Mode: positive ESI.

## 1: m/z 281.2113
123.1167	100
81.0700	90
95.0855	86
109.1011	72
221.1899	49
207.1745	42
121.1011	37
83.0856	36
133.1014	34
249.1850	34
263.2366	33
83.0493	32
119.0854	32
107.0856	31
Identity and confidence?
Ion formula C17H29O3+; adduct and structure open. (p = 0.99). Retention time: 10.8 min.
Fragment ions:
- 81.0700: C6H9+
- 83.0493: C5H7O+ (C12H22O2 lost)
- 83.0856: C6H11+ (C11H18O3 lost)
- 95.0855: C7H11+ (C10H18O3 lost)
- 107.0856: C8H11+ (C9H18O3 lost)
- 109.1011: C8H13+ (C9H16O3 lost)
- 119.0854: C9H11+ (C8H18O3 lost)
- 123.1167: C9H15+ (C8H14O3 lost)
- 207.1745: C14H23O+ (C3H6O2 lost)
- 221.1899: C15H25O+ (C2H4O2 lost)
- 249.1850: C16H25O2+ (CH4O lost)

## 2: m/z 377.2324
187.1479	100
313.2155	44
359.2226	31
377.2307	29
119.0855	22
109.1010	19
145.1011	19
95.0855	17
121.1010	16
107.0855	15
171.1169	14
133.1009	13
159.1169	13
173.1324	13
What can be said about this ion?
Ion formula C22H33O5+; adduct and structure open. (p = 1.00). Retention time: 9.1 min.
Fragment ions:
- 95.0855: C7H11+
- 107.0855: C8H11+
- 109.1010: C8H13+
- 119.0855: C9H11+
- 145.1011: C11H13+
- 159.1169: C12H15+
- 171.1169: C13H15+
- 173.1324: C13H17+
- 187.1479: C14H19+ (C8H14O5 lost)
- 313.2155: C21H29O2+ (CH2O2 + H2O lost)
- 359.2226: C22H31O4+ (H2O lost)
- 377.2307: C22H33O5+ (precursor)

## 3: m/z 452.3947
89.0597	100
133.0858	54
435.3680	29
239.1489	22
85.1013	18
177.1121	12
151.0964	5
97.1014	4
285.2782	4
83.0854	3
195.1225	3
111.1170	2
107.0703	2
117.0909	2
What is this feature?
C24H54NO6+; most likely C24H50O6 as [M+NH4]+. No structure assigned. Class: Organooxygen compounds. (p = 0.96). Retention time: 11.4 min.
Fragment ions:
- 85.1013: C6H13+
- 97.1014: C7H13+
- 151.0964: C6H15O4+
- 239.1489: C10H23O6+
- 435.3680: C24H51O6+ (NH3 lost)
Possible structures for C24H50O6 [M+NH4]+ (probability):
- CCCCCCCCCCCCCCOCCOCCOCCOCCOCCO 0.54
- something else 0.46

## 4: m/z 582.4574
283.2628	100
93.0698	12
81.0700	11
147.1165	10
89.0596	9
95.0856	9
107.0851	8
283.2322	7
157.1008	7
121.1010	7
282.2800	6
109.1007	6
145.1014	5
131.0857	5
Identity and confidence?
C30H64NO9+; most likely C30H60O9 as [M+NH4]+. No structure assigned. (p = 0.96). Retention time: 11.5 min.
Fragment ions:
- 81.0700: C6H9+
- 89.0596: C4H9O2+
- 93.0698: C7H9+
- 95.0856: C7H11+
- 107.0851: C8H11+
- 109.1007: C8H13+
- 131.0857: C10H11+
- 145.1014: C11H13+
- 147.1165: C11H15+
- 157.1008: C12H13+
- 282.2800: C18H36NO+
- 283.2628: C18H35O2+
Possible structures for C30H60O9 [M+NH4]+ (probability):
- CCCCCCCCCCCCCCCC(=O)OCCOCCOCCOCCOCCOCCOCCO 0.52
- something else 0.48

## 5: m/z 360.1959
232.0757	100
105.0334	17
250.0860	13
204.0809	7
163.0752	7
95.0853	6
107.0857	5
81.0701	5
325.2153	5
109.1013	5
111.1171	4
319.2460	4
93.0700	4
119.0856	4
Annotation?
C24H26NO2+; most likely C24H25NO2 as [M+H]+. No structure assigned. Class: Benzene and substituted derivatives. (p = 0.92). Retention time: 10.3 min.
Fragment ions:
- 81.0701: C6H9+
- 95.0853: C7H11+
- 105.0334: C7H5O+
- 107.0857: C8H11+
- 109.1013: C8H13+
- 111.1171: C8H15+
- 163.0752: C10H11O2+ (C14H15N lost)
- 204.0809: C15H10N+ (C9H16O2 lost)
- 232.0757: C16H10NO+ (C8H16O lost)
- 250.0860: C16H12NO2+ (C8H14 lost)

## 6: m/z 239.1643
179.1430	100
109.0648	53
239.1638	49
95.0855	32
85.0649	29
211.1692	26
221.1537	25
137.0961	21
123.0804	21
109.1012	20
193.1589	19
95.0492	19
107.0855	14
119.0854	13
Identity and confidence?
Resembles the [M+H-H2O]+ spectrum of 2-(6-hydroxy-6-methyloctyl)-2H-furan-5-one (CCC(C)(O)CCCCCC1C=CC(=O)O1, m/z 209.1536); the precursor differs by +CH2O. 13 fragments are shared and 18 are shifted. That gives C14H23O3+. The formula is firmer than the structure. Retention time: 8.7 min.
Fragment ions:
- 85.0649: C5H9O+ (C9H14O2 lost)
- 95.0492: C6H7O+ (C8H16O2 lost)
- 95.0855: C7H11+ (C7H12O3 lost)
- 107.0855: C8H11+ (C6H12O3 lost)
- 109.0648: C7H9O+ (C7H14O2 lost)
- 109.1012: C8H13+ (C6H10O3 lost)
- 119.0854: C9H11+ (C5H12O3 lost)
- 137.0961: C9H13O+ (C5H10O2 lost)
- 179.1430: C12H19O+ (C2H4O2 lost)
- 193.1589: C13H21O+ (CH2O2 lost)
- 221.1537: C14H21O2+ (H2O lost)
- 239.1638: C14H23O3+ (precursor)

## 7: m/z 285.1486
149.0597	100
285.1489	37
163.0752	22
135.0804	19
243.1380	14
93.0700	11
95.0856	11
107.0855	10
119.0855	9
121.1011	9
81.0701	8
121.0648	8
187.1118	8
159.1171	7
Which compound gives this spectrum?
Ion formula C18H21O3+; adduct and structure open. May be an in-source fragment. (p = 0.99). Retention time: 9.7 min.
Fragment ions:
- 81.0701: C6H9+
- 93.0700: C7H9+ (C11H12O3 lost)
- 95.0856: C7H11+ (C11H10O3 lost)
- 107.0855: C8H11+ (C10H10O3 lost)
- 119.0855: C9H11+ (C9H10O3 lost)
- 121.0648: C8H9O+ (C10H12O2 lost)
- 149.0597: C9H9O2+ (C9H12O lost)
- 159.1171: C12H15+ (C6H6O3 lost)
- 163.0752: C10H11O2+ (C8H10O lost)
- 187.1118: C13H15O+ (C5H6O2 lost)
- 243.1380: C16H19O2+ (C2H2O lost)
- 285.1489: C18H21O3+ (precursor)

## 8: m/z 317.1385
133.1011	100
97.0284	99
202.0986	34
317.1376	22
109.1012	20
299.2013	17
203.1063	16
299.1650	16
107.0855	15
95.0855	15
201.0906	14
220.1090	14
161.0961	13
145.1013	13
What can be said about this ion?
Ion formula C18H21O5+; adduct and structure open. (p = 1.00). Retention time: 8.5 min.
Fragment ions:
- 95.0855: C7H11+
- 97.0284: C5H5O2+
- 107.0855: C8H11+
- 109.1012: C8H13+
- 145.1013: C11H13+ (C7H8O5 lost)
- 161.0961: C11H13O+ (C7H8O4 lost)
- 201.0906: C13H13O2+ (C5H8O3 lost)
- 202.0986: C13H14O2+•
- 203.1063: C13H15O2+ (C5H6O3 lost)
- 220.1090: C13H16O3+•
- 317.1376: C18H21O5+ (precursor)

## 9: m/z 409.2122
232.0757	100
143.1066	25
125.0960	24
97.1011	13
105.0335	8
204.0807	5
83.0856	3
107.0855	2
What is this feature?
C24H29N2O4+; most likely C24H25NO4 as [M+NH4]+. No structure assigned. Class: Benzene and substituted derivatives. (p = 0.95). Retention time: 10.1 min.
Fragment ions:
- 97.1011: C7H13+
- 105.0335: C7H5O+
- 125.0960: C8H13O+
- 143.1066: C8H15O2+
- 204.0807: C15H10N+
- 232.0757: C16H10NO+ (C8H19NO3 lost)

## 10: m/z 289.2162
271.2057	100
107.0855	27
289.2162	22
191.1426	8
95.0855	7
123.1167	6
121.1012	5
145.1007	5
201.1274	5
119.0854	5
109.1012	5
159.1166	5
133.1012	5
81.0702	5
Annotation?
Ion formula C19H29O2+; adduct and structure open. (p = 1.00). Retention time: 11.0 min.
Fragment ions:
- 81.0702: C6H9+
- 95.0855: C7H11+ (C12H18O2 lost)
- 107.0855: C8H11+ (C11H18O2 lost)
- 109.1012: C8H13+ (C11H16O2 lost)
- 119.0854: C9H11+ (C10H18O2 lost)
- 123.1167: C9H15+ (C10H14O2 lost)
- 145.1007: C11H13+ (C8H16O2 lost)
- 159.1166: C12H15+ (C7H14O2 lost)
- 191.1426: C13H19O+ (C6H10O lost)
- 201.1274: C14H17O+ (C5H12O lost)
- 271.2057: C19H27O+ (H2O lost)
- 289.2162: C19H29O2+ (precursor)

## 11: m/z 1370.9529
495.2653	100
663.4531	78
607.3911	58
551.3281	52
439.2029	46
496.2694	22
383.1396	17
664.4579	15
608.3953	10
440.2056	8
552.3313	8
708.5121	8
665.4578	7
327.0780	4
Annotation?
Unassigned. Retention time: 11.1 min.

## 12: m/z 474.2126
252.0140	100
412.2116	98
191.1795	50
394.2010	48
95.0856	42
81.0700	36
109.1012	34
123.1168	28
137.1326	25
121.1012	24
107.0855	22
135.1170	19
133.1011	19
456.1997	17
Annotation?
Ion formula C25H32NO8+; adduct and structure open. Class: Naphthopyrans. (p = 1.00). Retention time: 9.3 min.
Fragment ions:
- 81.0700: C6H9+
- 95.0856: C7H11+
- 107.0855: C8H11+
- 109.1012: C8H13+
- 123.1168: C9H15+
- 135.1170: C10H15+
- 137.1326: C10H17+
- 191.1795: C14H23+
- 252.0140: C10H6NO7+
- 394.2010: C24H28NO4+ (CH4O4 lost)
- 412.2116: C24H30NO5+ (CH2O3 lost)

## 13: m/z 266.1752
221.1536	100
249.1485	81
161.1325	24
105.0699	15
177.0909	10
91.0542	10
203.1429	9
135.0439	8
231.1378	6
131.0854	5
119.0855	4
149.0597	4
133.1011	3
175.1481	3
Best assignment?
Ion formula C15H24NO3+; adduct and structure open. (p = 1.00). Retention time: 8.7 min.
Fragment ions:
- 91.0542: C7H7+ (C8H17NO3 lost)
- 105.0699: C8H9+ (C7H15NO3 lost)
- 131.0854: C10H11+ (C5H13NO3 lost)
- 135.0439: C8H7O2+ (C7H17NO lost)
- 161.1325: C12H17+ (C3H7NO3 lost)
- 177.0909: C11H13O2+ (C4H11NO lost)
- 203.1429: C14H19O+ (CH5NO2 lost)
- 221.1536: C14H21O2+ (CH3NO lost)
- 231.1378: C15H19O2+ (H2O + NH3 lost)
- 249.1485: C15H21O3+ (NH3 lost)

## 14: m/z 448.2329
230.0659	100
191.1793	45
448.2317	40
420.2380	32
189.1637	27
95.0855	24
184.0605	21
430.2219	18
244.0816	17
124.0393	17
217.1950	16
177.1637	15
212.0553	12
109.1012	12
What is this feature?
C24H34NO7+; most likely C24H33NO7 as [M+H]+. No structure assigned. (p = 0.81). Retention time: 10.3 min.
Fragment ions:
- 95.0855: C7H11+
- 109.1012: C8H13+
- 124.0393: C6H6NO2+
- 177.1637: C13H21+
- 184.0605: C8H10NO4+
- 189.1637: C14H21+
- 191.1793: C14H23+
- 212.0553: C9H10NO5+
- 217.1950: C16H25+
- 230.0659: C9H12NO6+
- 244.0816: C10H14NO6+
- 420.2380: C23H34NO6+ (CO lost)
- 430.2219: C24H32NO6+ (H2O lost)
- 448.2317: C24H34NO7+ (precursor)

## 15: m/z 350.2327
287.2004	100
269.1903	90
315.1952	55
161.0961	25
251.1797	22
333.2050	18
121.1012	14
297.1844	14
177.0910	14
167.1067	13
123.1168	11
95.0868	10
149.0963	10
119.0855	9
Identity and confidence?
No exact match. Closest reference: Ambrosic acid, C=C(C(=O)O)C1CC2(C)C(=O)CCC23OC1CC3C ([M+NH4]+ 282.1700), shifted by +68.0626 (+C5H8). (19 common, 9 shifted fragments) Ion C20H32NO4+, neutral C20H28O4. The scaffold is a hypothesis. Retention time: 8.6 min.
Fragment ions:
- 119.0855: C9H11+
- 149.0963: C10H13O+
- 161.0961: C11H13O+ (C9H19NO3 lost)
- 167.1067: C10H15O2+ (C10H17NO2 lost)
- 177.0910: C11H13O2+ (C9H19NO2 lost)
- 251.1797: C19H23+ (CH9NO4 lost)
- 269.1903: C19H25O+ (CH7NO3 lost)
- 287.2004: C19H27O2+ (CH5NO2 lost)
- 297.1844: C20H25O2+ (2 H2O + NH3 lost)
- 315.1952: C20H27O3+ (H2O + NH3 lost)
- 333.2050: C20H29O4+ (NH3 lost)

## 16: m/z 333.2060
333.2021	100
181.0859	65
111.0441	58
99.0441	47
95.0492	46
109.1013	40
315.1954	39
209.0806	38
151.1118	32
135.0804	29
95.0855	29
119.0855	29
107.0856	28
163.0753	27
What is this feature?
No confident match or formula. Retention time: 10.2 min.

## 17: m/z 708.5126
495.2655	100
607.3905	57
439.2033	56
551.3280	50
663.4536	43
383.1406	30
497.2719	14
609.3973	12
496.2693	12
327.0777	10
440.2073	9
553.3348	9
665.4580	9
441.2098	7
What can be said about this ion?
No annotation. Retention time: 11.0 min.

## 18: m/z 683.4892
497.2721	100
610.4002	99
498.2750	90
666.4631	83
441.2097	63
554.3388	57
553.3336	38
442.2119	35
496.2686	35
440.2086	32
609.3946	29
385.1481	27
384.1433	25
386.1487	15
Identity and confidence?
Unassigned. Retention time: 11.1 min.

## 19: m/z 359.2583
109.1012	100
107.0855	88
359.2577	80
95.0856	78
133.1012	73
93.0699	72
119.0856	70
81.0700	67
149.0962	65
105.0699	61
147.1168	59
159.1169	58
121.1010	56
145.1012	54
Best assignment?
Ion formula C23H35O3+; adduct and structure open. (p = 1.00). Retention time: 10.8 min.
Fragment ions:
- 81.0700: C6H9+
- 93.0699: C7H9+
- 95.0856: C7H11+
- 105.0699: C8H9+
- 107.0855: C8H11+
- 109.1012: C8H13+
- 119.0856: C9H11+
- 145.1012: C11H13+
- 147.1168: C11H15+
- 149.0962: C10H13O+
- 159.1169: C12H15+
- 359.2577: C23H35O3+ (precursor)

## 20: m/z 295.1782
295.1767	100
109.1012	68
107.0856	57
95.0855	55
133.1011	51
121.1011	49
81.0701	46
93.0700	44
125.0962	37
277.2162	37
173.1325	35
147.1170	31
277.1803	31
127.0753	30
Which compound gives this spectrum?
C17H24N2NaO+; most likely C17H24N2O as [M+Na]+. No structure assigned. This ion alone may not settle the call. (p = 0.92). Retention time: 9.5 min.
Fragment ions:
- 81.0701: C6H9+
- 93.0700: C7H9+
- 95.0855: C7H11+
- 107.0856: C8H11+ (C9H13N2NaO lost)
- 109.1012: C8H13+ (C9H11N2NaO lost)
- 125.0962: C8H13O+ (C9H11N2Na lost)
- 147.1170: C11H15+ (C6H9N2NaO lost)
- 173.1325: C13H17+ (C4H7N2NaO lost)
- 295.1767: C17H24N2NaO+ (precursor)

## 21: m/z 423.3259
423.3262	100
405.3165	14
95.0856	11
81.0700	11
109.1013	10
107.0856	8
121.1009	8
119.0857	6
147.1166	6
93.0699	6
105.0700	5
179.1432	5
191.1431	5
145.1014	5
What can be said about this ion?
Ion formula C29H43O2+; adduct and structure open. (p = 1.00). Retention time: 11.4 min.
Fragment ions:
- 81.0700: C6H9+
- 93.0699: C7H9+
- 95.0856: C7H11+
- 105.0700: C8H9+
- 107.0856: C8H11+
- 109.1013: C8H13+
- 119.0857: C9H11+
- 145.1014: C11H13+
- 147.1166: C11H15+
- 179.1432: C12H19O+
- 191.1431: C13H19O+
- 405.3165: C29H41O+ (H2O lost)
- 423.3262: C29H43O2+ (precursor)

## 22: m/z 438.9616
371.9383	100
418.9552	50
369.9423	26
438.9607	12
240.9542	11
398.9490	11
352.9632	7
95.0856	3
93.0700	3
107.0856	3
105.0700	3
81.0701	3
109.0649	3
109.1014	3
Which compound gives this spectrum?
Not annotated. Retention time: 8.9 min.

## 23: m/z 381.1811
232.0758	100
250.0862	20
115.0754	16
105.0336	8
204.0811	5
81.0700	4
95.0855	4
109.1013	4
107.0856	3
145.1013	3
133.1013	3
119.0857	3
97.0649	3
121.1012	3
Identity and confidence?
C22H25N2O4+; most likely C22H21NO4 as [M+NH4]+. No structure assigned. Class: Benzene and substituted derivatives. (p = 0.94). Retention time: 9.8 min.
Fragment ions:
- 105.0336: C7H5O+
- 115.0754: C6H11O2+
- 204.0811: C15H10N+ (C7H15NO4 lost)
- 232.0758: C16H10NO+ (C6H15NO3 lost)
- 250.0862: C16H12NO2+ (C6H13NO2 lost)
Possible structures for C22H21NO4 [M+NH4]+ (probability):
- CCC(COC(=O)C(C#N)=C(c1ccccc1)c1ccccc1)CC(=O)O 0.35
- N#CC(C(=O)OCCCCCC(=O)O)=C(c1ccccc1)c1ccccc1 (in silico) 0.13
- something else 0.52

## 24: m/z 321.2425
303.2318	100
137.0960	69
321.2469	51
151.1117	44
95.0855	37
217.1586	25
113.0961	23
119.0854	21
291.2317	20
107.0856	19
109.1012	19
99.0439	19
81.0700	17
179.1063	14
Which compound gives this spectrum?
Unknown. Retention time: 11.0 min.

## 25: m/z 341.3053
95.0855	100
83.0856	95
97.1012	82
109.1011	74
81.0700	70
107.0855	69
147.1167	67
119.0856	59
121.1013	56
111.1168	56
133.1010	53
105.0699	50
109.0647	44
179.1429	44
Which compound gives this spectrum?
Ion formula C21H41O3+; adduct and structure open. (p = 0.90). Retention time: 10.9 min.
Fragment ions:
- 81.0700: C6H9+
- 83.0856: C6H11+
- 95.0855: C7H11+
- 97.1012: C7H13+
- 105.0699: C8H9+
- 107.0855: C8H11+
- 109.0647: C7H9O+
- 109.1011: C8H13+
- 111.1168: C8H15+
- 119.0856: C9H11+
- 147.1167: C11H15+ (C10H26O3 lost)
- 179.1429: C12H19O+ (C9H22O2 lost)

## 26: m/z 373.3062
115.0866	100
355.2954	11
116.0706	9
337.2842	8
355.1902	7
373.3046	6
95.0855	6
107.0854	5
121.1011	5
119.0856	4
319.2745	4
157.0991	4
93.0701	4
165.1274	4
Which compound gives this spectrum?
C20H41N2O4+; most likely C20H40N2O4 as [M+H]+. No structure assigned. Class: Carboxylic acids and derivatives. (p = 0.95). Retention time: 8.9 min.
Fragment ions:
- 95.0855: C7H11+
- 107.0854: C8H11+
- 115.0866: C5H11N2O+
- 116.0706: C5H10NO2+
- 119.0856: C9H11+
- 319.2745: C20H35N2O+ (3 H2O lost)
- 337.2842: C20H37N2O2+ (2 H2O lost)
- 355.2954: C20H39N2O3+ (H2O lost)
- 373.3046: C20H41N2O4+ (precursor)

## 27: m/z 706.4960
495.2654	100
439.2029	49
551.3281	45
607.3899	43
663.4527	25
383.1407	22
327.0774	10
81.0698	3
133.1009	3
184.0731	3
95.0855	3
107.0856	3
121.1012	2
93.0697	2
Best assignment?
Not annotated. Retention time: 11.0 min.

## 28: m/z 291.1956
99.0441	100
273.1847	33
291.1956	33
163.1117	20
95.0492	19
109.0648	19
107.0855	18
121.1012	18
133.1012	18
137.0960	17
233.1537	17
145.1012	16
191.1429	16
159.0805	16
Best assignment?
Level 3: related to the [M+H]+ ion of nandrolone, CC12CCC3C4=C(CCC3C1CCC2O)CC(=O)CC4, with +O (+15.9949 Da). (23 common, 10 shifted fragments) So [M+H]+ of C18H26O3. The scaffold is a hypothesis. Retention time: 8.5 min.
Fragment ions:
- 95.0492: C6H7O+ (C12H20O2 lost)
- 99.0441: C5H7O2+ (C13H20O lost)
- 107.0855: C8H11+ (C10H16O3 lost)
- 109.0648: C7H9O+ (C11H18O2 lost)
- 137.0960: C9H13O+ (C9H14O2 lost)
- 145.1012: C11H13+ (C7H14O3 lost)
- 159.0805: C11H11O+ (C7H16O2 lost)
- 163.1117: C11H15O+ (C7H12O2 lost)
- 191.1429: C13H19O+ (C5H8O2 lost)
- 273.1847: C18H25O2+ (H2O lost)
- 291.1956: C18H27O3+ (precursor)

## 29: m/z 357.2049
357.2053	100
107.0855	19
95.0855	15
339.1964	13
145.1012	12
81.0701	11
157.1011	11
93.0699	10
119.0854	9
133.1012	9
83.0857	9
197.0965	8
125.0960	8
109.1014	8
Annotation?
Ion formula C20H30NaO4+; adduct and structure open. This ion alone may not settle the call. (p = 0.92). Retention time: 9.5 min.
Fragment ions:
- 81.0701: C6H9+
- 83.0857: C6H11+
- 93.0699: C7H9+
- 95.0855: C7H11+
- 107.0855: C8H11+
- 109.1014: C8H13+
- 119.0854: C9H11+
- 125.0960: C8H13O+
- 145.1012: C11H13+
- 157.1011: C12H13+
- 357.2053: C20H30NaO4+ (precursor)

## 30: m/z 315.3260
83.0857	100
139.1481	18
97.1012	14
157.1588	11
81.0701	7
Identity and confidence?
C20H43O2+; most likely C20H42O2 as [M+H]+. No structure assigned. (p = 0.78). Retention time: 11.7 min.
Fragment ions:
- 81.0701: C6H9+
- 83.0857: C6H11+
- 97.1012: C7H13+
- 139.1481: C10H19+ (C10H24O2 lost)
- 157.1588: C10H21O+ (C10H22O lost)

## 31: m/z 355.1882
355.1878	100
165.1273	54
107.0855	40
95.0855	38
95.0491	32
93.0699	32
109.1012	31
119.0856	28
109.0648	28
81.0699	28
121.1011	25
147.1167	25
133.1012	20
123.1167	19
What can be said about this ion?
C20H28NaO4+; most likely C20H28O4 as [M+Na]+. No structure assigned. (p = 0.95). Retention time: 10.4 min.
Fragment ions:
- 81.0699: C6H9+
- 93.0699: C7H9+
- 95.0491: C6H7O+
- 95.0855: C7H11+
- 107.0855: C8H11+
- 109.0648: C7H9O+
- 109.1012: C8H13+
- 119.0856: C9H11+
- 123.1167: C9H15+
- 147.1167: C11H15+
- 165.1273: C11H17O+ (C9H11NaO3 lost)
- 355.1878: C20H28NaO4+ (precursor)

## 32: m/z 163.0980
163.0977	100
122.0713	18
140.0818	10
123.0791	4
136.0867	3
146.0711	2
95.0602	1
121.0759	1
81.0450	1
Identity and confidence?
Ion formula C8H11N4+; adduct and structure open. (p = 1.00). Retention time: 12.4 min.
Fragment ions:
- 95.0602: C5H7N2+ (C3H4N2 lost)
- 121.0759: C7H9N2+ (CH2N2 lost)
- 122.0713: C6H8N3+ (C2H3N lost)
- 136.0867: C7H10N3+ (HCN lost)
- 146.0711: C8H8N3+ (NH3 lost)
- 163.0977: C8H11N4+ (precursor)

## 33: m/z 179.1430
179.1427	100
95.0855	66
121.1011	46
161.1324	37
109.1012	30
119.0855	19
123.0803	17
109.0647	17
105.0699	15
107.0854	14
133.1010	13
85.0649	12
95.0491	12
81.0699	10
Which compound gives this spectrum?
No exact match. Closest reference: 10-Hydroxydecanoic acid, O=C(O)CCCCCCCCCO ([M+H-2H2O]+ 153.1274), shifted by +26.0157 (+C2H2). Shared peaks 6, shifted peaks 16. Ion formula C12H19O+. Reads as C2H2 more (two carbons and a double bond). The link is tentative. Retention time: 10.0 min.
Fragment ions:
- 81.0699: C6H9+ (C6H10O lost)
- 85.0649: C5H9O+ (C7H10 lost)
- 95.0491: C6H7O+ (C6H12 lost)
- 95.0855: C7H11+ (C5H8O lost)
- 105.0699: C8H9+ (C4H10O lost)
- 107.0854: C8H11+ (C4H8O lost)
- 109.0647: C7H9O+ (C5H10 lost)
- 109.1012: C8H13+ (C4H6O lost)
- 119.0855: C9H11+ (C3H8O lost)
- 161.1324: C12H17+ (H2O lost)
- 179.1427: C12H19O+ (precursor)

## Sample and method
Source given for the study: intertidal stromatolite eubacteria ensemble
Acquired on: Q Exactive
Setting: stromatolite barrage pool
Material: pool water (dissolved organic matter)
Method: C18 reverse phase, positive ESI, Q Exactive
Site: S8
Extract: methanol (100%)
Project: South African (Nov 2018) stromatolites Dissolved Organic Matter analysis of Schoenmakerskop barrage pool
